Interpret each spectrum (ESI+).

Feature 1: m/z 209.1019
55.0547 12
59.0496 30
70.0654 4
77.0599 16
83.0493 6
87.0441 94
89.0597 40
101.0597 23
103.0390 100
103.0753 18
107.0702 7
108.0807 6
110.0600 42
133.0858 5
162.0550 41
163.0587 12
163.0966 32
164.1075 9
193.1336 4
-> The ion is C8H17O6+. RT = 0.6 min.
Peaks:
- 55.0547: C4H7+
- 59.0496: C3H7O+
- 77.0599: C3H9O2+
- 83.0493: C5H7O+
- 87.0441: C4H7O2+
- 89.0597: C4H9O2+
- 101.0597: C5H9O2+
- 103.0390: C4H7O3+
- 103.0753: C5H11O2+
- 107.0702: C4H11O3+
- 133.0858: C6H13O3+
- 163.0966: C7H15O4+

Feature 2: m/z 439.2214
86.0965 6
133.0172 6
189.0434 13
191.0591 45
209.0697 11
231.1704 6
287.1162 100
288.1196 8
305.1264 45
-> Unassigned. RT = 0.6 min

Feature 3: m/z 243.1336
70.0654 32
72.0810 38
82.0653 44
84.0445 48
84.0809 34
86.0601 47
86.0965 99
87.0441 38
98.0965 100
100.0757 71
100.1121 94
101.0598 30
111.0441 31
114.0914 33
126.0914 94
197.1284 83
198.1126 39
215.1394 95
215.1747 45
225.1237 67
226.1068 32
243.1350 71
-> The ion is C11H19N2O4+. RT = 0.5 min.
Peaks:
- 70.0654: C4H8N+
- 72.0810: C4H10N+
- 82.0653: C5H8N+
- 84.0445: C4H6NO+
- 84.0809: C5H10N+
- 86.0601: C4H8NO+
- 86.0965: C5H12N+
- 87.0441: C4H7O2+
- 98.0965: C6H12N+
- 100.0757: C5H10NO+
- 100.1121: C6H14N+
- 101.0598: C5H9O2+
- 111.0441: C6H7O2+
- 114.0914: C6H12NO+
- 126.0914: C7H12NO+
- 197.1284: C10H17N2O2+
- 198.1126: C10H16NO3+
- 215.1394: C10H19N2O3+
- 225.1237: C11H17N2O3+
- 226.1068: C11H16NO4+
- 243.1350: C11H19N2O4+ precursor

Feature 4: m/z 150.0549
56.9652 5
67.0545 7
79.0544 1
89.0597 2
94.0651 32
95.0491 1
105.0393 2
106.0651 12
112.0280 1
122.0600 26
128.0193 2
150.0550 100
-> The ion is C8H8NO2+. RT = 0.6 min.
Peaks:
- 67.0545: C5H7+
- 79.0544: C6H7+
- 94.0651: C6H8N+
- 95.0491: C6H7O+
- 106.0651: C7H8N+
- 122.0600: C7H8NO+
- 150.0550: C8H8NO2+ precursor

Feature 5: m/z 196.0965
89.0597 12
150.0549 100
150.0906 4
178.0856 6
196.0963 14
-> Ion formula probably C10H14NO3+. RT = 0.6 min.
Peaks:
- 89.0597: C4H9O2+
- 150.0549: C8H8NO2+
- 150.0906: C9H12NO+
- 178.0856: C10H12NO2+
- 196.0963: C10H14NO3+ precursor

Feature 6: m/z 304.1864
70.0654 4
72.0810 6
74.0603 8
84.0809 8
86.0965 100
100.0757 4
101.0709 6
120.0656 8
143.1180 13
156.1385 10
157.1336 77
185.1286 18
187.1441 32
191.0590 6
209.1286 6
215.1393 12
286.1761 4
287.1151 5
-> Likely formula C13H25N3O5 ([M+H]+, ion C13H26N3O5+). RT = 0.5 min.
Possible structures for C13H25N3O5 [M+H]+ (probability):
- Ile-Ala-Thr, CCC(C)C(N)C(=O)NC(C)C(=O)NC(C(=O)O)C(C)O, p=0.24
- Leu-Ala-Thr, CC(C)CC(N)C(=O)NC(C)C(=O)NC(C(=O)O)C(C)O, p=0.06
- something else, p=0.70
Peaks:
- 70.0654: C4H8N+
- 72.0810: C4H10N+
- 74.0603: C3H8NO+
- 84.0809: C5H10N+
- 86.0965: C5H12N+
- 100.0757: C5H10NO+
- 101.0709: C4H9N2O+
- 120.0656: C4H10NO3+
- 143.1180: C7H15N2O+
- 156.1385: C9H18NO+
- 157.1336: C8H17N2O+
- 185.1286: C9H17N2O2+
- 187.1441: C9H19N2O2+
- 209.1286: C11H17N2O2+
- 215.1393: C10H19N2O3+
- 286.1761: C13H24N3O4+

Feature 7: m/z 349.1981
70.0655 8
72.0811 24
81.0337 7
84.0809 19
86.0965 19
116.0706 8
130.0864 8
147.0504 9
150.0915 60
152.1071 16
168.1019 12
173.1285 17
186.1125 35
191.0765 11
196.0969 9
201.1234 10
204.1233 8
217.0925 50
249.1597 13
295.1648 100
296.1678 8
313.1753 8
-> Likely formula C15H28N2O7 ([M+H]+, ion C15H29N2O7+). RT = 0.5 min.
Peaks:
- 70.0655: C4H8N+
- 72.0811: C4H10N+
- 81.0337: C5H5O+
- 84.0809: C5H10N+
- 86.0965: C5H12N+
- 116.0706: C5H10NO2+
- 130.0864: C6H12NO2+
- 150.0915: C9H12NO+
- 152.1071: C9H14NO+
- 168.1019: C9H14NO2+
- 173.1285: C8H17N2O2+
- 186.1125: C9H16NO3+
- 201.1234: C9H17N2O3+
- 204.1233: C9H18NO4+
- 249.1597: C14H21N2O2+
- 295.1648: C15H23N2O4+
- 313.1753: C15H25N2O5+

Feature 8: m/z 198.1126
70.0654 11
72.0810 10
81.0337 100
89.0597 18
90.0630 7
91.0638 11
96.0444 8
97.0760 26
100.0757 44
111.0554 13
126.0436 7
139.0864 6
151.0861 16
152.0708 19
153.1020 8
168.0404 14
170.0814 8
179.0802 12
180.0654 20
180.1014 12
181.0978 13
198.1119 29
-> The ion is C10H16NO3+. RT = 0.5 min.
Peaks:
- 70.0654: C4H8N+
- 72.0810: C4H10N+
- 81.0337: C5H5O+
- 89.0597: C4H9O2+
- 96.0444: C5H6NO+
- 100.0757: C5H10NO+
- 152.0708: C8H10NO2+
- 170.0814: C8H12NO3+
- 180.1014: C10H14NO2+
- 198.1119: C10H16NO3+ precursor

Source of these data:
Organism: Homo sapiens
MS platform: Q Exactive
Study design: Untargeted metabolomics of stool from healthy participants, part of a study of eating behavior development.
Material: stool
Extract: ethanol-water (9:1)
Method: C18 RP-UHPLC, Q Exactive, positive mode
Clinical group: healthy
Project: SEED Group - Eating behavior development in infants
Tags: Metabolomics
